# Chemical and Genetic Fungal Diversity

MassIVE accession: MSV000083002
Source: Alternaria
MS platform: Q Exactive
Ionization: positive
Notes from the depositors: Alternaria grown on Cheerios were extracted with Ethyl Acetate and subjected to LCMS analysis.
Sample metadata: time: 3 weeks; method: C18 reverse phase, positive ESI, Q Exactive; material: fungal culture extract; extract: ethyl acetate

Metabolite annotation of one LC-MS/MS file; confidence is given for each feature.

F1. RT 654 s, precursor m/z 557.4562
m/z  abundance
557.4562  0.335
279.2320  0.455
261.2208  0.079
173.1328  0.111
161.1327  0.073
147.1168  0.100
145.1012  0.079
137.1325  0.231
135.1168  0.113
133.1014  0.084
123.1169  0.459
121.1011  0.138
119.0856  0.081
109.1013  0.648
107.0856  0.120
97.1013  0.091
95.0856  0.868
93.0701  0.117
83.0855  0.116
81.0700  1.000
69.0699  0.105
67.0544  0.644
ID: Composition C36H61O4+; not identified further. Class: Fatty Acyls. (p = 1.00).
Peak formulas, by exact mass: m/z 67.0544 C5H7+; m/z 69.0699 C5H9+; m/z 81.0700 C6H9+; m/z 83.0855 C6H11+; m/z 93.0701 C7H9+; m/z 95.0856 C7H11+; m/z 97.1013 C7H13+; m/z 107.0856 C8H11+; m/z 109.1013 C8H13+; m/z 119.0856 C9H11+; m/z 123.1169 C9H15+; m/z 133.1014 C10H13+; m/z 135.1168 C10H15+; m/z 137.1325 C10H17+; m/z 145.1012 C11H13+; m/z 147.1168 C11H15+; m/z 161.1327 C12H17+; m/z 173.1328 C13H17+; m/z 261.2208 C18H29O+; m/z 279.2320 C18H31O2+; m/z 557.4562 C36H61O4+ (precursor)

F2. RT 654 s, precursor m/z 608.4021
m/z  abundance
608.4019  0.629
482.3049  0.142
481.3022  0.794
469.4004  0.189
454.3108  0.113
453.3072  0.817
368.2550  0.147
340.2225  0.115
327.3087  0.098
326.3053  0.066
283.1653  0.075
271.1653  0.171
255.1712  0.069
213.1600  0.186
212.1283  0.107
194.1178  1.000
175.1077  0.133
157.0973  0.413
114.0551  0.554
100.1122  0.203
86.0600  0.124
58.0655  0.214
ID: C31H54N5O7+; most likely C31H53N5O7 as [M+H]+. No structure assigned. Class: Peptidomimetics. (p = 0.99).
Ranked candidates for C31H53N5O7 [M+H]+: CCC(C)C1NC(=O)C2CCCN2C(=O)C(C(C)CC)OC(=O)CCNC(=O)C(C)N(C)C(=O)C(C(C)CC)N(C)C1=O 7%; CCC(C)C1N=C(O)C2CCCN2C(=O)C(CC(C)C)OC(=O)CCN=C(O)C(C)N(C)C(=O)C(C(C)CC)N(C)C1=O 6%; something else 87%
Peak formulas, by exact mass: m/z 58.0655 C3H8N+; m/z 86.0600 C4H8NO+; m/z 100.1122 C6H14N+; m/z 114.0551 C5H8NO2+; m/z 157.0973 C7H13N2O2+; m/z 175.1077 C7H15N2O3+; m/z 194.1178 C11H16NO2+; m/z 212.1283 C11H18NO3+; m/z 213.1600 C11H21N2O2+; m/z 255.1712 C13H23N2O3+; m/z 271.1653 C13H23N2O4+; m/z 283.1653 C14H23N2O4+; m/z 326.3053 C20H40NO2+; m/z 340.2225 C17H30N3O4+; m/z 368.2550 C19H34N3O4+; m/z 453.3072 C23H41N4O5+; m/z 481.3022 C24H41N4O6+; m/z 608.4019 C31H54N5O7+ (precursor)

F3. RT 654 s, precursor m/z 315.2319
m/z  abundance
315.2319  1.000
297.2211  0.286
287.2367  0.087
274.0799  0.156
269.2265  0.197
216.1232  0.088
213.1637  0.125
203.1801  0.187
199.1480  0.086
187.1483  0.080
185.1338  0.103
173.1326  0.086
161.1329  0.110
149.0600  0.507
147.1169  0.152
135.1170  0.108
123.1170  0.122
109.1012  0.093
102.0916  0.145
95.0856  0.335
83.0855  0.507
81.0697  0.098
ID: Composition C21H31O2+; not identified further. (p = 1.00).
Peak formulas, by exact mass: m/z 81.0697 C6H9+; m/z 83.0855 C6H11+; m/z 95.0856 C7H11+; m/z 109.1012 C8H13+; m/z 123.1170 C9H15+; m/z 135.1170 C10H15+; m/z 147.1169 C11H15+; m/z 149.0600 C9H9O2+; m/z 161.1329 C12H17+; m/z 173.1326 C13H17+; m/z 187.1483 C14H19+; m/z 199.1480 C15H19+; m/z 203.1801 C15H23+; m/z 213.1637 C16H21+; m/z 269.2265 C20H29+; m/z 287.2367 C20H31O+; m/z 297.2211 C21H29O+; m/z 315.2319 C21H31O2+ (precursor)

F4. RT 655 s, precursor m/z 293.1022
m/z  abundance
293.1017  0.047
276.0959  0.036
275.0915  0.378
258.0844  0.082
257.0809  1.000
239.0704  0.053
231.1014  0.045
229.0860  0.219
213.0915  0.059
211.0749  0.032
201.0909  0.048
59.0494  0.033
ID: [M+H]+, C15H16O6, COc1cc(O)c2c(c1)C1=CC(O)C(O)CC1(C)OC2=O, Altenuene [level 2]. Class: Benzopyrans.
Peak formulas, by exact mass: m/z 213.0915 C14H13O2+; m/z 229.0860 C14H13O3+; m/z 231.1014 C14H15O3+; m/z 239.0704 C15H11O3+; m/z 257.0809 C15H13O4+; m/z 275.0915 C15H15O5+; m/z 293.1017 C15H17O6+ (precursor)

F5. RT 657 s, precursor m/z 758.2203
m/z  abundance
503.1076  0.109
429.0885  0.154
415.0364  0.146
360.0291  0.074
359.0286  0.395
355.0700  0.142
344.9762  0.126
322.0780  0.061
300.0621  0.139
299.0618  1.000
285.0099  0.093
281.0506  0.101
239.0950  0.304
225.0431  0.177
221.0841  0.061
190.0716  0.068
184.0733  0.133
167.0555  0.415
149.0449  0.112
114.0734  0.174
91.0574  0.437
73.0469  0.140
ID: No annotation.

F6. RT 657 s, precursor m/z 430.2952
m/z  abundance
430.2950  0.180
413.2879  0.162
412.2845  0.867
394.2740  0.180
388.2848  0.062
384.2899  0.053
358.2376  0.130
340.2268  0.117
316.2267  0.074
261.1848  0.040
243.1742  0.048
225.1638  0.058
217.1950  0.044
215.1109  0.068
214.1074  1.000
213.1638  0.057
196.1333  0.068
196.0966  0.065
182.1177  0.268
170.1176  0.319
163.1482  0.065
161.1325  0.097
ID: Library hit: CCC(C)c1c(O)c(C(=O)C2C3C(C)CC(C)CC3C=CC2C2(C)OC2C)c(O)n1C; C26H39NO4; [M+H]+.
Peak formulas, by exact mass: m/z 161.1325 C12H17+; m/z 163.1482 C12H19+; m/z 170.1176 C9H16NO2+ (piece *c1c(O)c(C(C)CC)n(C)c1O); m/z 182.1177 C10H16NO2+; m/z 196.0966 C10H14NO3+ (piece *C(=O)c1c(O)c(C(C)CC)n(C)c1O); m/z 196.1333 C11H18NO2+; m/z 213.1638 C16H21+; m/z 214.1074 C10H16NO4+; m/z 217.1950 C16H25+; m/z 225.1638 C17H21+; m/z 243.1742 C17H23O+; m/z 261.1848 C17H25O2+ (piece *C(=O)C1C2C(C)CC(C)CC2C=CC1C1(C)OC1C); m/z 316.2267 C20H30NO2+; m/z 340.2268 C22H30NO2+; m/z 358.2376 C22H32NO3+ (piece *C1C=CC2CC(C)CC(C)C2C1C(=O)c1c(O)c(C(C)CC)n(C)c1O); m/z 384.2899 C25H38NO2+; m/z 388.2848 C24H38NO3+; m/z 394.2740 C26H36NO2+; m/z 412.2845 C26H38NO3+; m/z 430.2950 C26H40NO4+ (precursor)

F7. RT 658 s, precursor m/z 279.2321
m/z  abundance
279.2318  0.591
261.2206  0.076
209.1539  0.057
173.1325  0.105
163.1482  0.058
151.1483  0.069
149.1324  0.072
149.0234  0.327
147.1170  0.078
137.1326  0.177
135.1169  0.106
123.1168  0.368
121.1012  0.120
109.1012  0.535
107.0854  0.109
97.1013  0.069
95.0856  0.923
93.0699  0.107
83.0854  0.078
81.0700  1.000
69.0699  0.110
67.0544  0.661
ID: Composition C18H31O2+; not identified further. (p = 1.00).
Peak formulas, by exact mass: m/z 67.0544 C5H7+; m/z 69.0699 C5H9+; m/z 81.0700 C6H9+; m/z 83.0854 C6H11+; m/z 93.0699 C7H9+; m/z 95.0856 C7H11+; m/z 97.1013 C7H13+; m/z 107.0854 C8H11+; m/z 109.1012 C8H13+; m/z 123.1168 C9H15+; m/z 135.1169 C10H15+; m/z 137.1326 C10H17+; m/z 147.1170 C11H15+; m/z 149.1324 C11H17+; m/z 151.1483 C11H19+; m/z 163.1482 C12H19+; m/z 209.1539 C13H21O2+; m/z 261.2206 C18H29O+; m/z 279.2318 C18H31O2+ (precursor)

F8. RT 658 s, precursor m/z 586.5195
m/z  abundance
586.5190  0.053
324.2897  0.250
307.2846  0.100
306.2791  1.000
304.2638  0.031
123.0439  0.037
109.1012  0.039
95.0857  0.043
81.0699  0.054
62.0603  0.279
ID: C38H68NO3+; most likely C38H67NO3 as [M+H]+. No structure assigned. Class: Fatty Acyls. (p = 0.91).
Ranked candidates for C38H67NO3 [M+H]+: CCCCCC=CCC=CCCCCCCCC(=O)NCCOC(=O)CCCCCCCC=CCC=CCCCCC (in silico) 17%; CCCCCC=CCC=CCCCCCCCC(=O)N(CCO)C(=O)CCCCCCCC=CCC=CCCCCC 14%; something else 69%
Peak formulas, by exact mass: m/z 62.0603 C2H8NO+; m/z 81.0699 C6H9+; m/z 95.0857 C7H11+; m/z 306.2791 C20H36NO+; m/z 324.2897 C20H38NO2+; m/z 586.5190 C38H68NO3+ (precursor)

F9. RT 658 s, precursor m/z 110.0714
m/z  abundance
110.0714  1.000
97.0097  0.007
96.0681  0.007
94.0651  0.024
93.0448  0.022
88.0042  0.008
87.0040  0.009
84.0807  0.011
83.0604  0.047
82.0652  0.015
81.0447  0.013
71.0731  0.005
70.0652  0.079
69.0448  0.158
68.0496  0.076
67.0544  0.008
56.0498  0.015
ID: Composition C5H8N3+; not identified further. (p = 1.00).
Peak formulas, by exact mass: m/z 56.0498 C3H6N+; m/z 68.0496 C4H6N+; m/z 69.0448 C3H5N2+; m/z 70.0652 C4H8N+; m/z 81.0447 C4H5N2+; m/z 83.0604 C4H7N2+; m/z 93.0448 C5H5N2+; m/z 110.0714 C5H8N3+ (precursor)

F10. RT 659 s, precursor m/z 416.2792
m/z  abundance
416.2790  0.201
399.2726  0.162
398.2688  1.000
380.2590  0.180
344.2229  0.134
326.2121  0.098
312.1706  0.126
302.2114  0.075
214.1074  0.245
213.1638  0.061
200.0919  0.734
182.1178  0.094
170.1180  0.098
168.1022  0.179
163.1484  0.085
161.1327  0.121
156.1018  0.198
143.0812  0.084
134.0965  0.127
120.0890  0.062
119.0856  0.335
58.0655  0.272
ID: C25H38NO4+; most likely C25H37NO4 as [M+H]+. No structure assigned. (p = 0.97).
Ranked candidates for C25H37NO4 [M+H]+: CC1CC(C)C2C(C=CC(C3(C)OC3C)C2C(=O)C2=C(O)C(C(C)C)N(C)C2=O)C1 30%; something else 70%
Peak formulas, by exact mass: m/z 58.0655 C3H8N+; m/z 119.0856 C9H11+; m/z 134.0965 C9H12N+; m/z 156.1018 C8H14NO2+; m/z 161.1327 C12H17+; m/z 163.1484 C12H19+; m/z 168.1022 C9H14NO2+; m/z 170.1180 C9H16NO2+; m/z 182.1178 C10H16NO2+; m/z 200.0919 C9H14NO4+; m/z 213.1638 C16H21+; m/z 214.1074 C10H16NO4+; m/z 302.2114 C19H28NO2+; m/z 326.2121 C21H28NO2+; m/z 344.2229 C21H30NO3+; m/z 380.2590 C25H34NO2+; m/z 398.2688 C25H36NO3+; m/z 416.2790 C25H38NO4+ (precursor)

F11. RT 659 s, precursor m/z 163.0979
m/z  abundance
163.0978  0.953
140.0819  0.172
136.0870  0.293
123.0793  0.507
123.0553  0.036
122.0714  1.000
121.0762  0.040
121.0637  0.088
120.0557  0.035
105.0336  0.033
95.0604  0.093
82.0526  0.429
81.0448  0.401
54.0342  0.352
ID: Composition C8H11N4+; not identified further. (p = 1.00).
Peak formulas, by exact mass: m/z 54.0342 C3H4N+; m/z 81.0448 C4H5N2+; m/z 95.0604 C5H7N2+; m/z 121.0762 C7H9N2+; m/z 122.0714 C6H8N3+; m/z 123.0793 C6H9N3+•; m/z 136.0870 C7H10N3+; m/z 163.0978 C8H11N4+ (precursor)

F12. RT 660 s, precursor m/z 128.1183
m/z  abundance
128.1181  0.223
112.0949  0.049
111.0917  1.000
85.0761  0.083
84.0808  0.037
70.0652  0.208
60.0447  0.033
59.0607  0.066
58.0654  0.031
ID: Composition C6H14N3+; not identified further. (p = 1.00).
Ranked candidates for C6H13N3 [M+H]+: 2-(2-methyl-4,5-dihydroimidazol-1-yl)ethanamine, CC1=NCCN1CCN 10%; something else 90%
Peak formulas, by exact mass: m/z 59.0607 C2H7N2+; m/z 70.0652 C4H8N+; m/z 85.0761 C4H9N2+; m/z 111.0917 C6H11N2+; m/z 128.1181 C6H14N3+ (precursor)
